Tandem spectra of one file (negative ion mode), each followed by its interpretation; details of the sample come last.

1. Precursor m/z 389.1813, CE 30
59.014	100	C2H3O2-
72.054	1
101.026	1
165.113	1
Composition C18H29O9-; not identified further. Retention 1158 s.

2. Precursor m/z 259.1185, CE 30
57.034	15	C3H5O-
59.014	53	C2H3O2-
78.880	13
87.009	79	C3H3O3-
121.030	19	C7H5O2-
143.861	14
259.120	100	C12H19O6- (precursor)
Composition C12H19O6-; not identified further. Retention 1158 s.

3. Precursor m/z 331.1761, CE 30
59.014	100	C2H3O2-
62.065	10
87.009	11	C3H3O3-
152.065	10
253.197	9
271.118	19	C13H19O6- (loss of C3H8O)
331.178	18	C16H27O7- (precursor)
Composition C16H27O7-; not identified further. Retention 1159 s.

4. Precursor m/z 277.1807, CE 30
59.014	52	C2H3O2-
152.826	16
217.108	26
277.181	100	C17H25O3- (precursor)
Composition C17H25O3-; not identified further. Retention 1161 s.

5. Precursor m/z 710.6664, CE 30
78.964	2
100.934	2
141.933	1
225.223	3
283.267	3
286.273	2
337.350	4
363.365	5
381.376	4
382.374	3
383.353	8	C24H47O3-
397.373	2
399.274	2
406.405	20	C27H52NO-
422.401	5	C27H52NO2-
426.396	7	C26H52NO3-
428.037	2
438.397	7
582.346	2
602.624	6	C41H80NO-
618.618	7	C41H80NO2- (loss of C3H8O3)
650.646	100	C42H84NO3- (loss of C2H4O2)
651.649	19
710.667	47	C44H88NO5- (precursor)
[M+CH3COO]- of Cer 42:0;O2, C42H85NO3. Retention 1159 s.

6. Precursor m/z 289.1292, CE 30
59.014	100	C2H3O2-
60.017	13
61.988	5
97.066	5	C6H9O-
113.061	4	C6H9O2-
203.158	4
204.974	6
228.976	10
Composition C13H21O7-; not identified further. Another ion of the same compound would help confirm this. Retention 1161 s.

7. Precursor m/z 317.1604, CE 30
57.035	25	C3H5O-
59.014	100	C2H3O2-
66.085	13
87.009	32	C3H3O3-
99.045	54	C5H7O2-
113.061	18	C6H9O2-
130.052	13
166.151	14
235.973	19
317.159	30	C15H25O7- (precursor)
Composition C15H25O7-; not identified further. Retention 1158 s.

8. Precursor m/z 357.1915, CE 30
59.014	100	C2H3O2-
87.009	96	C3H3O3-
143.072	66	C7H11O3-
271.901	34
Composition C18H29O7-; not identified further. Retention 1161 s.

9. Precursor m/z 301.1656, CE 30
59.014	100	C2H3O2-
69.939	21
87.009	34	C3H3O3-
121.030	60	C7H5O2-
Composition C15H25O6-; not identified further. Retention 1159 s.

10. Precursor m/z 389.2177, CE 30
59.014	100	C2H3O2-
87.009	2
113.107	1
369.284	2
Composition C19H33O8-; not identified further. Retention 1160 s.

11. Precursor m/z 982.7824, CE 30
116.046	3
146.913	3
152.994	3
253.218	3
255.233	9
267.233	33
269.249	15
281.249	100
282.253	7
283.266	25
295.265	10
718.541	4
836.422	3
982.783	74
No annotation. Retention 1159 s.

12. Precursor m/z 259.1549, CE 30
59.014	63	C2H3O2-
73.030	18	C3H5O2-
87.003	16
87.008	100	C3H3O3-
121.029	24	C7H5O2-
259.156	46	C13H23O5- (precursor)
Composition C13H23O5-; not identified further. Retention 1160 s.

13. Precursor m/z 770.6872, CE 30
100.934	3
283.266	3
383.353	14	C24H47O3-
426.397	10
438.397	7
548.503	3
633.753	3
710.666	100	C44H88NO5- (loss of C2H4O2)
711.674	11
[M+CH3COO]- of Cer 44:0;O4, C44H89NO5. Retention 1161 s.

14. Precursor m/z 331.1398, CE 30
59.014	100	C2H3O2-
87.009	13	C3H3O3-
180.998	8
271.120	13	C13H19O6- (loss of C2H4O2)
Composition C15H23O8-; not identified further. Retention 1158 s.

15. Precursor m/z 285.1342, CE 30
58.995	29
59.014	100	C2H3O2-
59.897	23
121.030	95	C7H5O2-
233.066	25
Composition C14H21O6-; not identified further. Retention 1160 s.

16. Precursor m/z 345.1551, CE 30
52.054	13
57.035	16	C3H5O-
59.014	100	C2H3O2-
113.062	19	C6H9O2-
139.179	16
154.054	14
159.066	15	C7H11O4-
252.735	15
345.155	19	C16H25O8- (precursor)
Composition C16H25O8-; not identified further. Retention 1158 s.

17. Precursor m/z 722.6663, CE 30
150.981	13
420.419	20
520.963	11
630.601	11
662.647	100	C43H84NO3- (loss of C2H4O2)
663.655	22
[M+CH3COO]- of Cer 43:1;O2, C43H85NO3. Retention 1158 s.

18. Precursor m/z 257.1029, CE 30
59.014	100	C2H3O2-
153.092	92	C9H13O2-
257.105	99	C12H17O6- (precursor)
Composition C12H17O6-; not identified further. Retention 1161 s.

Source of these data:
Sample origin: Caenorhabditis elegans
Instrument: Thermo Orbitrap ID-X Tribrid
Preparation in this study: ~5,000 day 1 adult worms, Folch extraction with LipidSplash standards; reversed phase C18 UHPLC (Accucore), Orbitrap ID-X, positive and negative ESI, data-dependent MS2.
Method: negative mode lipidomics, C18
Genotype: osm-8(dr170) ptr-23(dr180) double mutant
Time: day 1 adult
Material: whole worms (day 1 adults)
Medium: NGM plates with OP50, 51 mM NaCl
Project: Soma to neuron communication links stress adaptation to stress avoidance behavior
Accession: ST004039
